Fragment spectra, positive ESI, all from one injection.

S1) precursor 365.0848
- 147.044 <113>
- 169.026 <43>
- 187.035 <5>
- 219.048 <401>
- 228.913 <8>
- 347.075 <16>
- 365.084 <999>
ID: Ion C15H18NaO9+, likely [M+Na]+ of C15H18O9; structure open. Confidence 0.97. Elutes at 5.7 min.
Peaks: 147.044: C9H7O2+ | 169.026: C9H6NaO2+ loss of C6H12O7 | 219.048: C6H12NaO7+ loss of C9H6O2 | 365.084: precursor
Possible structures for C15H18O9 [M+Na]+ (probability): O=C(C=Cc1ccc(O)cc1)OC(=O)C(O)C(O)C(O)C(O)CO: 0.09 | O=C(C=Cc1ccc(O)cc1)OC(C(=O)O)C(O)C(O)C(O)CO (in silico): 0.07 | O=C(C=Cc1ccc(O)cc1)OOCC1OC(O)C(O)C(O)C1O (in silico): 0.03 | not listed: 0.81

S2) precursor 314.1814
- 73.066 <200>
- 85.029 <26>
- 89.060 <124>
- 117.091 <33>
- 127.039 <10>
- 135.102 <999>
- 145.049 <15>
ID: Ion C12H28NO8+, likely [M+NH4]+ of C12H24O8; structure open. Class: Organooxygen compounds. Confidence 1.00. Elutes at 2.9 min.
Peaks: 73.066: C4H9O+ | 89.060: C4H9O2+ | 135.102: C6H15O3+ loss of C6H13NO5
Possible structures for C12H24O8 [M+NH4]+ (probability): CCOCCOCCOC1OC(CO)C(O)C(O)C1O (in silico): 0.18 | not listed: 0.82

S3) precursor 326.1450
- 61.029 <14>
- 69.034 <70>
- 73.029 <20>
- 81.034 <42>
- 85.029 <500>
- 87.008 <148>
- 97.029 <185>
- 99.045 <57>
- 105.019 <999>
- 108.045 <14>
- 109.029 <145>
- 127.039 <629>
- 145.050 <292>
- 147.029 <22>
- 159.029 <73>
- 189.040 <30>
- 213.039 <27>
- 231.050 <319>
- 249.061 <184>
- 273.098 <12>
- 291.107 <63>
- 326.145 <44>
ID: Ion C12H24NO9+, likely [M+NH4]+ of C12H20O9; structure open. Class: Organooxygen compounds. Confidence 0.99. Elutes at 4.0 min.
Peaks: 69.034: C4H5O+ | 81.034: C5H5O+ | 85.029: C4H5O2+ | 87.008: C3H3O3+ | 97.029: C5H5O2+ | 99.045: C5H7O2+ | 105.019: C3H5O4+ | 109.029: C6H5O2+ | 127.039: C6H7O3+ loss of C6H17NO6 | 145.050: C6H9O4+ loss of C6H15NO5 | 159.029: C6H7O5+ loss of C6H17NO4 | 231.050: C9H11O7+ loss of C3H13NO2 | 249.061: C9H13O8+ loss of C3H11NO | 291.107: C12H19O8+ loss of H2O + NH3 | 326.145: precursor
Possible structures for C12H20O9 [M+NH4]+ (probability): CC(C)OC1OC(COC(=O)CC(=O)O)C(O)C(O)C1O (in silico): 0.15 | CCCOC1OC(COC(=O)CC(=O)O)C(O)C(O)C1O (in silico): 0.07 | not listed: 0.78

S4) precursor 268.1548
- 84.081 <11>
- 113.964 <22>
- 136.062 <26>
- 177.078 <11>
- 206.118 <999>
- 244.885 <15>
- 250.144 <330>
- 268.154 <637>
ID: Tentative composition C14H22NO4+. Confidence 0.67. Elutes at 2.6 min.
Peaks: 206.118: C12H16NO2+ loss of C2H6O2 | 250.144: C14H20NO3+ loss of H2O | 268.154: precursor

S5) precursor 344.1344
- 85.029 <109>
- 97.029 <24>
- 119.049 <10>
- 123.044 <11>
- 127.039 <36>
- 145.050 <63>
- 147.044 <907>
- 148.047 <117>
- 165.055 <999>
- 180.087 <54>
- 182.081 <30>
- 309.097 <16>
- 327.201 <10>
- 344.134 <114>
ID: Ion C15H22NO8+, likely [M+NH4]+ of C15H18O8; structure open. Class: Organooxygen compounds. Confidence 1.00. Elutes at 5.9 min.
Peaks: 85.029: C4H5O2+ | 145.050: C6H9O4+ loss of C9H13NO4 | 147.044: C9H7O2+ loss of C6H15NO6 | 165.055: C9H9O3+ loss of C6H13NO5 | 180.087: C6H14NO5+ loss of C9H8O3 | 344.134: precursor
Possible structures for C15H18O8 [M+NH4]+ (probability): O=C(O)C=Cc1ccc(OC2OC(CO)C(O)C(O)C2O)cc1: 0.30 | Coumaroyl Hexoside, O=C(C=Cc1ccc(O)cc1)OC1OC(CO)C(O)C(O)C1O: 0.08 | O=C(O)C=Cc1ccccc1OC1OC(CO)C(O)C(O)C1O: 0.05 | not listed: 0.57

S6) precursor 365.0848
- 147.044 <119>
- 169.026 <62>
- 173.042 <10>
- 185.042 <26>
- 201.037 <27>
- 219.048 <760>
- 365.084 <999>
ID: Ion C15H18NaO9+, likely [M+Na]+ of C15H18O9; structure open. Confidence 0.97. Elutes at 4.8 min.
Peaks: 147.044: C9H7O2+ | 169.026: C9H6NaO2+ loss of C6H12O7 | 219.048: C6H12NaO7+ loss of C9H6O2 | 365.084: precursor
Possible structures for C15H18O9 [M+Na]+ (probability): O=C(C=Cc1ccc(O)cc1)OC(=O)C(O)C(O)C(O)C(O)CO: 0.09 | O=C(C=Cc1ccc(O)cc1)OC(C(=O)O)C(O)C(O)C(O)CO (in silico): 0.07 | O=C(C=Cc1ccc(O)cc1)OOCC1OC(O)C(O)C(O)C1O (in silico): 0.03 | not listed: 0.81

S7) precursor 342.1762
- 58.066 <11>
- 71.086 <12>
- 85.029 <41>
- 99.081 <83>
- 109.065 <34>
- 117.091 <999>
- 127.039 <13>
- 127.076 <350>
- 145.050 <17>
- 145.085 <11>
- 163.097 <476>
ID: Ion C13H28NO9+, likely [M+NH4]+ of C13H24O9; structure open. Class: Fatty Acyls. Confidence 0.98. Elutes at 5.5 min.
Peaks: 85.029: C4H5O2+ | 99.081: C6H11O+ | 117.091: C6H13O2+ | 127.076: C7H11O2+ | 163.097: C7H15O4+ loss of C6H13NO5

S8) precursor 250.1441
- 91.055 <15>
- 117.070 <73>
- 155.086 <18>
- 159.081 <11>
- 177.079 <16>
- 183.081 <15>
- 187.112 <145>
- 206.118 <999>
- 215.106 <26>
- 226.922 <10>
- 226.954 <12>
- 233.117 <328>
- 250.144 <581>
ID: Ion formula C14H20NO3+; adduct and structure open. Class: Kavalactones. Confidence 1.00. Elutes at 2.5 min.
Peaks: 117.070: C9H9+ loss of C5H11NO3 | 187.112: C13H15O+ loss of CH5NO2 | 206.118: C12H16NO2+ loss of C2H4O | 233.117: C14H17O3+ loss of NH3 | 250.144: precursor

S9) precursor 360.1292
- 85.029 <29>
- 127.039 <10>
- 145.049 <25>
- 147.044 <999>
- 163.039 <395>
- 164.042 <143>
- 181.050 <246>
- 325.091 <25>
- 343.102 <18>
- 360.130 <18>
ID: Formula C15H18O9 ([M+NH4]+), rings plus double bonds: 7. No structure assigned. Elutes at 5.9 min.
Peaks: 147.044: C9H7O2+ | 163.039: C9H7O3+ loss of C6H15NO6 | 181.050: C9H9O4+ loss of C6H13NO5 | 360.130: precursor

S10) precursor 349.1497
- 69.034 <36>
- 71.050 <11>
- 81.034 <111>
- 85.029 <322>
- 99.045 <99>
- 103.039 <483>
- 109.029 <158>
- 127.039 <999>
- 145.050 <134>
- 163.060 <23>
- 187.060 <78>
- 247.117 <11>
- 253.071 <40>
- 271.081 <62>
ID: Ion formula C15H25O9+; adduct and structure open. Confidence 1.00. Elutes at 6.0 min.
Peaks: 81.034: C5H5O+ | 85.029: C4H5O2+ | 99.045: C5H7O2+ | 103.039: C4H7O3+ | 109.029: C6H5O2+ | 127.039: C6H7O3+ | 145.050: C6H9O4+ | 187.060: C8H11O5+ loss of C7H14O4 | 253.071: C12H13O6+ loss of C3H12O3 | 271.081: C12H15O7+ loss of C3H10O2
Possible structures for C15H26O10 [M+H-H2O]+ (probability): CC(C)OC1OC(COC(=O)CC(C)(O)CC(=O)O)C(O)C(O)C1O: 0.30 | CC(C)OC1OC(CO)C(OC(=O)CC(C)(O)CC(=O)O)C(O)C1O: 0.07 | not listed: 0.63

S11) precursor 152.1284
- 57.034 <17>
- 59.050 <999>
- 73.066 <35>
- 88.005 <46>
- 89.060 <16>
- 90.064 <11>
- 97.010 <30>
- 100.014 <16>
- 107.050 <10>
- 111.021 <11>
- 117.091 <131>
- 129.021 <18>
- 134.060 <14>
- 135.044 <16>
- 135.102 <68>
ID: Ion C6H18NO3+, likely [M+NH4]+ of C6H14O3; structure open. Class: Organooxygen compounds. Confidence 0.97. Elutes at 2.4 min.
Peaks: 59.050: C3H7O+ loss of C3H11NO2 | 117.091: C6H13O2+ loss of H2O + NH3 | 135.102: C6H15O3+ loss of NH3

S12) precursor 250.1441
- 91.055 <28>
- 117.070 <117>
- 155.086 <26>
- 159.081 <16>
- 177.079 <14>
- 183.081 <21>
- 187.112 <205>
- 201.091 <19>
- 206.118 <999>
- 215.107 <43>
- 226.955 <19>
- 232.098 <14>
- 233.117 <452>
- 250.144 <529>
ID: Ion formula C14H20NO3+; adduct and structure open. Class: Kavalactones. Confidence 1.00. Elutes at 2.9 min.
Peaks: 117.070: C9H9+ loss of C5H11NO3 | 187.112: C13H15O+ loss of CH5NO2 | 206.118: C12H16NO2+ loss of C2H4O | 215.107: C14H15O2+ loss of H2O + NH3 | 233.117: C14H17O3+ loss of NH3 | 250.144: precursor

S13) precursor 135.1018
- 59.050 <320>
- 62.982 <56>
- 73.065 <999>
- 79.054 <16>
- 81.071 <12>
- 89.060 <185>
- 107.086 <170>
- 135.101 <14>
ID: Ion C6H15O3+, likely [M+H]+ of C6H14O3; structure open. Class: Organooxygen compounds. Confidence 0.97. Elutes at 5.4 min.
Peaks: 59.050: C3H7O+ loss of C3H8O2 | 73.065: C4H9O+ loss of C2H6O2 | 89.060: C4H9O2+ loss of C2H6O | 135.101: precursor
Possible structures for C6H14O3 [M+H]+ (probability): 2-(2-Ethoxyethoxy)ethanol, CCOCCOCCO: 0.58 | not listed: 0.42

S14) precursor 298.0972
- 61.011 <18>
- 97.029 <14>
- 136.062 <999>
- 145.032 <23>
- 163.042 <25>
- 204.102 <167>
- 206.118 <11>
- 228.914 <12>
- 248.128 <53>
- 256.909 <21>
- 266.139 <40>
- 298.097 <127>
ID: C11H15N5O3S, seen as [M+H]+. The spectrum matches 5'-methylthioadenosine, CSCC1OC(n2cnc3c(N)ncnc32)C(O)C1O (MSI level 2). Compound class: Nucleosides, nucleotides, and analogues / 5-deoxyribonucleosides. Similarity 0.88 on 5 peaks. Elutes at 4.2 min.
Peaks: 61.011: C2H5S+ | 97.029: C5H5O2+ | 136.062: C5H6N5+ protonated adenine | 145.032: C6H9O2S+ loss of C5H7N5O | 163.042: C6H11O3S+ (*C1OC(CSC)C(O)C1O) | 298.097: precursor

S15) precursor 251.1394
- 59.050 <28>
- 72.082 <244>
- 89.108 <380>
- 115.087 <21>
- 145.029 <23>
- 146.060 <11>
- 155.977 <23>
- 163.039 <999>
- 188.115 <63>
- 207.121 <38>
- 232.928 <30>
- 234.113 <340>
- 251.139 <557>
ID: Best structure, with high confidence: Caffeoyl putrescin, NCCCCNC(=O)C=Cc1ccc(O)c(O)c1 (C13H18N2O3, [M+H]+). Class: Cinnamic acids and derivatives. Confidence 0.99. Elutes at 3.5 min.
Peaks: 72.082: C4H10N+ (*CCCCN) | 89.108: C4H13N2+ (*NCCCCN) | 163.039: C9H7O3+ caffeoyl acylium | 234.113: C13H16NO3+ loss of NH3 | 251.139: precursor
Possible structures for C13H18N2O3 [M+H]+ (probability): Caffeoyl putrescin, NCCCCNC(=O)C=Cc1ccc(O)c(O)c1: 0.99 | not listed: 0.01

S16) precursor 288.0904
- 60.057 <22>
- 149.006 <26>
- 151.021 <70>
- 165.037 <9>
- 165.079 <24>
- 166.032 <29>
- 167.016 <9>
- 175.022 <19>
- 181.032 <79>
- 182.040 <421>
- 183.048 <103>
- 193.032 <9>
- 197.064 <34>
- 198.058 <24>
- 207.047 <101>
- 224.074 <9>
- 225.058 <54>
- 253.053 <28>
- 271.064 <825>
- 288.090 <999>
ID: Ion formula C12H18NO5S+; adduct and structure open. Class: Phenols. Confidence 0.97. Elutes at 3.9 min.
Peaks: 151.021: C8H7OS+ loss of C4H11NO4 | 181.032: C9H9O2S+ loss of C3H9NO3 | 182.040: C9H10O2S+• | 183.048: C9H11O2S+ loss of C3H7NO3 | 197.064: C10H13O2S+ loss of C2H5NO3 | 207.047: C11H11O2S+ loss of CH7NO3 | 225.058: C11H13O3S+ loss of CH5NO2 | 271.064: C12H15O5S+ loss of NH3 | 288.090: precursor

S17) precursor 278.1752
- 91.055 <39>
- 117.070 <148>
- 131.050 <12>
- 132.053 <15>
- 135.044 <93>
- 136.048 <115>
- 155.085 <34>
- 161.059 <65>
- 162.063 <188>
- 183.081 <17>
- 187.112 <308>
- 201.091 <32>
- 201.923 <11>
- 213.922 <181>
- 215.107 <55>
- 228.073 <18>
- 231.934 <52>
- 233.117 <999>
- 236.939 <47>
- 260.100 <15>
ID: Ion formula C16H24NO3+; adduct and structure open. Confidence 0.99. Elutes at 4.7 min.
Peaks: 117.070: C9H9+ loss of C7H15NO3 | 135.044: C8H7O2+ loss of C8H17NO | 161.059: C10H9O2+ loss of C6H15NO | 187.112: C13H15O+ loss of C3H9NO2 | 215.107: C14H15O2+ loss of C2H9NO | 233.117: C14H17O3+ loss of C2H7N

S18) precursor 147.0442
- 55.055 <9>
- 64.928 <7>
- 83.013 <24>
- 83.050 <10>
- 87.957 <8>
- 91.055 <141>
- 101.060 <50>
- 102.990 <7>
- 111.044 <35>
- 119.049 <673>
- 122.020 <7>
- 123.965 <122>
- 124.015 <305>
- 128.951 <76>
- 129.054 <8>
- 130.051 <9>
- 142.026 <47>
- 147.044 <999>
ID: Ion formula C9H7O2+; adduct and structure open. May be an in-source fragment. Confidence 1.00. Elutes at 4.3 min.
Peaks: 91.055: C7H7+ loss of C2O2 | 119.049: C8H7O+ loss of CO | 147.044: precursor

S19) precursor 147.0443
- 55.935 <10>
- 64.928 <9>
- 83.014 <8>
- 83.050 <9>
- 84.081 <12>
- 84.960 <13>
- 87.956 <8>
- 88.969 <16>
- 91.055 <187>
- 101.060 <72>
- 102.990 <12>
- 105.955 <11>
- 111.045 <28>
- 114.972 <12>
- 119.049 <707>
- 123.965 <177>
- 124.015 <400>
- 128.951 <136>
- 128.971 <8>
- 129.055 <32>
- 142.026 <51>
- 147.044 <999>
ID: Ion formula C9H7O2+; adduct and structure open. May be an in-source fragment. Confidence 1.00. Elutes at 3.3 min.
Peaks: 91.055: C7H7+ loss of C2O2 | 119.049: C8H7O+ loss of CO | 147.044: precursor

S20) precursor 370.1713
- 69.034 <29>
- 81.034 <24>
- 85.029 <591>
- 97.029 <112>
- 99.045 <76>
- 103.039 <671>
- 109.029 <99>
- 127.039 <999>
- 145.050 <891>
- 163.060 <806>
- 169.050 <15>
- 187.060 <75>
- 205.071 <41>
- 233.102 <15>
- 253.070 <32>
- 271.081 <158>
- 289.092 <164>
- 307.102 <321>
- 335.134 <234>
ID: Ion C14H28NO10+, likely [M+NH4]+ of C14H24O10; structure open. Class: Saccharolipids. Confidence 0.99. Elutes at 4.3 min.
Peaks: 85.029: C4H5O2+ | 97.029: C5H5O2+ | 99.045: C5H7O2+ | 103.039: C4H7O3+ | 109.029: C6H5O2+ | 127.039: C6H7O3+ | 145.050: C6H9O4+ | 163.060: C6H11O5+ | 187.060: C8H11O5+ loss of C6H17NO5 | 205.071: C8H13O6+ loss of C6H15NO4 | 271.081: C12H15O7+ loss of C2H13NO3 | 289.092: C12H17O8+ loss of C2H11NO2 | 307.102: C12H19O9+ loss of C2H9NO | 335.134: C14H23O9+ loss of H2O + NH3
Possible structures for C14H24O10 [M+NH4]+ (probability): CCOC1OC(COC(=O)CC(C)(O)CC(=O)O)C(O)C(O)C1O: 0.23 | CCOC1OC(CO)C(OC(=O)CC(C)(O)CC(=O)O)C(O)C1O: 0.07 | not listed: 0.70

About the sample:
Species: Piper sarmentosum
Instrument: Q Exactive
Sample: material: leaf
Project: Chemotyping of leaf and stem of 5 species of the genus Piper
